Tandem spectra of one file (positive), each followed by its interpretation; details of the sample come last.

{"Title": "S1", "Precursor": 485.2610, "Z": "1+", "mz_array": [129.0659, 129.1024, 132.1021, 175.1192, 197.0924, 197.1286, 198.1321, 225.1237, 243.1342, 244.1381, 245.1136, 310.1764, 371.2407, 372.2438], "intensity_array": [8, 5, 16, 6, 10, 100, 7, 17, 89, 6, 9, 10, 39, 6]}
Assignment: The ion is C22H37N4O8+. Estimated probability 0.98. Retention time: 117 s.
Peaks:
  m/z 129.0659 C5H9N2O2+
  m/z 129.1024 C6H13N2O+
  m/z 132.1021 C6H14NO2+
  m/z 175.1192 C6H15N4O2+
  m/z 197.0924 C9H13N2O3+
  m/z 197.1286 C10H17N2O2+
  m/z 225.1237 C11H17N2O3+
  m/z 243.1342 C11H19N2O4+
  m/z 245.1136 C10H17N2O5+
  m/z 310.1764 C15H24N3O4+
  m/z 371.2407 C18H33N3O5+•

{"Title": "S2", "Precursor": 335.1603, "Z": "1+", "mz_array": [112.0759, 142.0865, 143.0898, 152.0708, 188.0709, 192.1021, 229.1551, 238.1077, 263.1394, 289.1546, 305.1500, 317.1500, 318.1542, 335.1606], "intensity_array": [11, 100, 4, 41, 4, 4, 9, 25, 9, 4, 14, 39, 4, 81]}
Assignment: Ion C17H23N2O5+, likely [M+H]+ of C17H22N2O5; structure open. Class: Carboxylic acids and derivatives. Estimated probability 0.99. Retention time: 126 s.
Peaks:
  m/z 112.0759 C6H10NO+
  m/z 142.0865 C7H12NO2+
  m/z 152.0708 C8H10NO2+
  m/z 188.0709 C11H10NO2+
  m/z 192.1021 C11H14NO2+
  m/z 238.1077 C12H16NO4+
  m/z 263.1394 C14H19N2O3+
  m/z 289.1546 C16H21N2O3+
  m/z 305.1500 C16H21N2O4+
  m/z 317.1500 C17H21N2O4+
  m/z 335.1606 C17H23N2O5+ (precursor)

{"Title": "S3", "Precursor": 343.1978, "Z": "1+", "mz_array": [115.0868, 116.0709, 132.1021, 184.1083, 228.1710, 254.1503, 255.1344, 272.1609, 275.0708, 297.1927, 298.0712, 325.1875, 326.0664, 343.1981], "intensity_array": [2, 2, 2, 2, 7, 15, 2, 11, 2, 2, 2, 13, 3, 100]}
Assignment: Tentative composition C15H27N4O5+. Estimated probability 0.81. Retention time: 126 s.
Peaks:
  m/z 115.0868 C5H11N2O+
  m/z 116.0709 C5H10NO2+
  m/z 132.1021 C6H14NO2+
  m/z 184.1083 C8H14N3O2+
  m/z 228.1710 C11H22N3O2+
  m/z 254.1503 C12H20N3O3+
  m/z 255.1344 C12H19N2O4+
  m/z 272.1609 C12H22N3O4+
  m/z 297.1927 C14H25N4O3+
  m/z 325.1875 C15H25N4O4+
  m/z 343.1981 C15H27N4O5+ (precursor)

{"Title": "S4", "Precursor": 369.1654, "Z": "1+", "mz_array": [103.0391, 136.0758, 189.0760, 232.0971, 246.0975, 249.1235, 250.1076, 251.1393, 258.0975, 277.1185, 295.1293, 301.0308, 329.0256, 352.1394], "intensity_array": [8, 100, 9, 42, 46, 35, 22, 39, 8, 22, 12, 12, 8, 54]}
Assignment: Ion C17H25N2O7+, likely [M+H]+ of C17H24N2O7; structure open. Estimated probability 0.83. Retention time: 117 s.
Peaks:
  m/z 103.0391 C4H7O3+
  m/z 136.0758 C8H10NO+
  m/z 189.0760 C8H13O5+
  m/z 232.0971 C13H14NO3+
  m/z 246.0975 C10H16NO6+
  m/z 249.1235 C13H17N2O3+
  m/z 250.1076 C13H16NO4+
  m/z 251.1393 C13H19N2O3+
  m/z 258.0975 C11H16NO6+
  m/z 277.1185 C14H17N2O4+
  m/z 295.1293 C14H19N2O5+
  m/z 352.1394 C17H22NO7+

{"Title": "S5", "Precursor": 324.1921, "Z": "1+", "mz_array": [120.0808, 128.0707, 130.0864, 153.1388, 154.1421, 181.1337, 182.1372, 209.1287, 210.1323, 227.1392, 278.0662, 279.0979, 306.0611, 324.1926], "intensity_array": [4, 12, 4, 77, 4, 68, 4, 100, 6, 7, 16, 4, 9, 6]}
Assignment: Ion C16H26N3O4+, likely [M+H]+ of C16H25N3O4; structure open. Class: Carboxylic acids and derivatives. Estimated probability 0.96. Retention time: 118 s.
Peaks:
  m/z 128.0707 C6H10NO2+
  m/z 153.1388 C9H17N2+
  m/z 181.1337 C10H17N2O+
  m/z 209.1287 C11H17N2O2+
  m/z 227.1392 C11H19N2O3+
  m/z 324.1926 C16H26N3O4+ (precursor)

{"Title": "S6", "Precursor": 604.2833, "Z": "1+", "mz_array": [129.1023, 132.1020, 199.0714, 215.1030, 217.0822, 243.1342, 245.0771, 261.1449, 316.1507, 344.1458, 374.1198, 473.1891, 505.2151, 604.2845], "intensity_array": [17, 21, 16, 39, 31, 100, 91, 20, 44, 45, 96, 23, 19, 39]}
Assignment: Ion C25H42N5O12+, likely [M+H]+ of C25H41N5O12; structure open. Class: Carboxylic acids and derivatives. Estimated probability 1.00. Retention time: 117 s.
Peaks:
  m/z 129.1023 C6H13N2O+
  m/z 132.1020 C6H14NO2+
  m/z 199.0714 C8H11N2O4+
  m/z 215.1030 C9H15N2O4+
  m/z 217.0822 C8H13N2O5+
  m/z 243.1342 C11H19N2O4+
  m/z 245.0771 C9H13N2O6+
  m/z 261.1449 C11H21N2O5+
  m/z 316.1507 C13H22N3O6+
  m/z 344.1458 C14H22N3O7+
  m/z 374.1198 C14H20N3O9+
  m/z 473.1891 C19H29N4O10+
  m/z 505.2151 C20H33N4O11+
  m/z 604.2845 C25H42N5O12+ (precursor)

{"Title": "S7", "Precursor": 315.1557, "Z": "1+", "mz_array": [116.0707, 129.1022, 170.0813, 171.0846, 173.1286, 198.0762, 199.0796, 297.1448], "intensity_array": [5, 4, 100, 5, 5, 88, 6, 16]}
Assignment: Ion C14H23N2O6+, likely [M+H]+ of C14H22N2O6; structure open. Estimated probability 0.99. Retention time: 121 s.
Possible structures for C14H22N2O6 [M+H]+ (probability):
  CC(C)C(NC(=O)C1CCCN1C(=O)CCC(=O)O)C(=O)O (in silico) 21%
  something else 79%
Peaks:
  m/z 116.0707 C5H10NO2+
  m/z 170.0813 C8H12NO3+
  m/z 173.1286 C8H17N2O2+
  m/z 198.0762 C9H12NO4+
  m/z 297.1448 C14H21N2O5+

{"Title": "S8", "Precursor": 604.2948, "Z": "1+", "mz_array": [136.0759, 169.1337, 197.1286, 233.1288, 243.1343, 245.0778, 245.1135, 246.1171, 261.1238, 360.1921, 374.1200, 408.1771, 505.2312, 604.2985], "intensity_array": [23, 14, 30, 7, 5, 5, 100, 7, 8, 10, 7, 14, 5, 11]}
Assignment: Ion C29H42N5O9+, likely [M+H]+ of C29H41N5O9; structure open. Class: Polypeptides. Estimated probability 0.99. Retention time: 122 s.
Possible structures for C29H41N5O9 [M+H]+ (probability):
  CC(C)C(N)C(=O)N1CCCC1C(=O)NC(Cc1ccc(O)cc1)C(=O)N1CCCC1C(=O)NC(CCC(=O)O)C(=O)O (in silico) 22%
  something else 78%
Peaks:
  m/z 136.0759 C8H10NO+
  m/z 169.1337 C9H17N2O+
  m/z 197.1286 C10H17N2O2+
  m/z 233.1288 C13H17N2O2+
  m/z 243.1343 C11H19N2O4+
  m/z 245.0778 C9H13N2O6+
  m/z 245.1135 C10H17N2O5+
  m/z 261.1238 C14H17N2O3+
  m/z 360.1921 C19H26N3O4+
  m/z 374.1200 C14H20N3O9+
  m/z 408.1771 C19H26N3O7+
  m/z 604.2985 C29H42N5O9+ (precursor)

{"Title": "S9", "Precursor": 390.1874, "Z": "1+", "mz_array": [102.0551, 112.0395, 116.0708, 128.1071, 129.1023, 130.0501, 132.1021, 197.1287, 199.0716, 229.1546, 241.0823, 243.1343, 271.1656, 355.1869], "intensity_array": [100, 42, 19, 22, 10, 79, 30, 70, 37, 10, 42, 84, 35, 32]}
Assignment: Ion C16H28N3O8+, likely [M+H]+ of C16H27N3O8; structure open. Estimated probability 0.97. Retention time: 116 s.
Peaks:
  m/z 102.0551 C4H8NO2+
  m/z 112.0395 C5H6NO2+
  m/z 116.0708 C5H10NO2+
  m/z 128.1071 C7H14NO+
  m/z 129.1023 C6H13N2O+
  m/z 130.0501 C5H8NO3+
  m/z 132.1021 C6H14NO2+
  m/z 197.1287 C10H17N2O2+
  m/z 199.0716 C8H11N2O4+
  m/z 229.1546 C11H21N2O3+
  m/z 241.0823 C10H13N2O5+
  m/z 243.1343 C11H19N2O4+
  m/z 271.1656 C13H23N2O4+

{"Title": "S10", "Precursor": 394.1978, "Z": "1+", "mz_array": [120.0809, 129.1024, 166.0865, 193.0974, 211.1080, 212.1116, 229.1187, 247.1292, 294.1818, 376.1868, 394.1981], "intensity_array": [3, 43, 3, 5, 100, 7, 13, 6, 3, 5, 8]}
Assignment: Ion C19H28N3O6+, likely [M+H]+ of C19H27N3O6; structure open. Class: Carboxylic acids and derivatives. Estimated probability 1.00. Retention time: 123 s.
Possible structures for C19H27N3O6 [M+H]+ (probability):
  NCCCCC(NC(=O)CCC(=O)O)C(=O)NC(Cc1ccccc1)C(=O)O (in silico) 21%
  something else 79%
Peaks:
  m/z 129.1024 C6H13N2O+
  m/z 193.0974 C10H13N2O2+
  m/z 211.1080 C10H15N2O3+
  m/z 229.1187 C10H17N2O4+
  m/z 247.1292 C10H19N2O5+
  m/z 376.1868 C19H26N3O5+
  m/z 394.1981 C19H28N3O6+ (precursor)

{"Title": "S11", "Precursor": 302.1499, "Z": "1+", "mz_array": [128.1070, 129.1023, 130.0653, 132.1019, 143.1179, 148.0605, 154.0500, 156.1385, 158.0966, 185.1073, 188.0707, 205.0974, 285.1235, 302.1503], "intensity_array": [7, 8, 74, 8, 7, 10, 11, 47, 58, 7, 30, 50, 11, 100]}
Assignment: Ion C16H20N3O3+, likely [M+H]+ of C16H19N3O3; structure open. Estimated probability 0.94. Retention time: 120 s.
Peaks:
  m/z 128.1070 C7H14NO+
  m/z 129.1023 C6H13N2O+
  m/z 130.0653 C9H8N+
  m/z 132.1019 C6H14NO2+
  m/z 143.1179 C7H15N2O+
  m/z 154.0500 C7H8NO3+
  m/z 158.0966 C11H12N+
  m/z 185.1073 C12H13N2+
  m/z 188.0707 C11H10NO2+
  m/z 205.0974 C11H13N2O2+
  m/z 285.1235 C16H17N2O3+
  m/z 302.1503 C16H20N3O3+ (precursor)

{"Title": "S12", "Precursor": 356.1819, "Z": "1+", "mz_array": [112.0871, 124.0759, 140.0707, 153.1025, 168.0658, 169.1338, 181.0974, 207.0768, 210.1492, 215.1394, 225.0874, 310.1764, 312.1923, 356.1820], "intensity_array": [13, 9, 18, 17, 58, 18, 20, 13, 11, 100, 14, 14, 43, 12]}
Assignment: Ion C16H26N3O6+, likely [M+H]+ of C16H25N3O6; structure open. Estimated probability 0.86. Retention time: 125 s.
Peaks:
  m/z 112.0871 C5H10N3+
  m/z 124.0759 C7H10NO+
  m/z 140.0707 C7H10NO2+
  m/z 153.1025 C8H13N2O+
  m/z 168.0658 C8H10NO3+
  m/z 169.1338 C9H17N2O+
  m/z 181.0974 C9H13N2O2+
  m/z 207.0768 C10H11N2O3+
  m/z 210.1492 C12H20NO2+
  m/z 215.1394 C10H19N2O3+
  m/z 225.0874 C10H13N2O4+
  m/z 310.1764 C15H24N3O4+
  m/z 312.1923 C15H26N3O4+
  m/z 356.1820 C16H26N3O6+ (precursor)

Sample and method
Species: Variovorax sp. YR266
MS platform: Q Exactive
Material: culture supernatant
Strain: Variovorax sp. YR266
Method: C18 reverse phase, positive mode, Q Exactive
Medium: R2A
Extract: methanol-water (1:1)
Project: Populus trees 153 microbial isolates
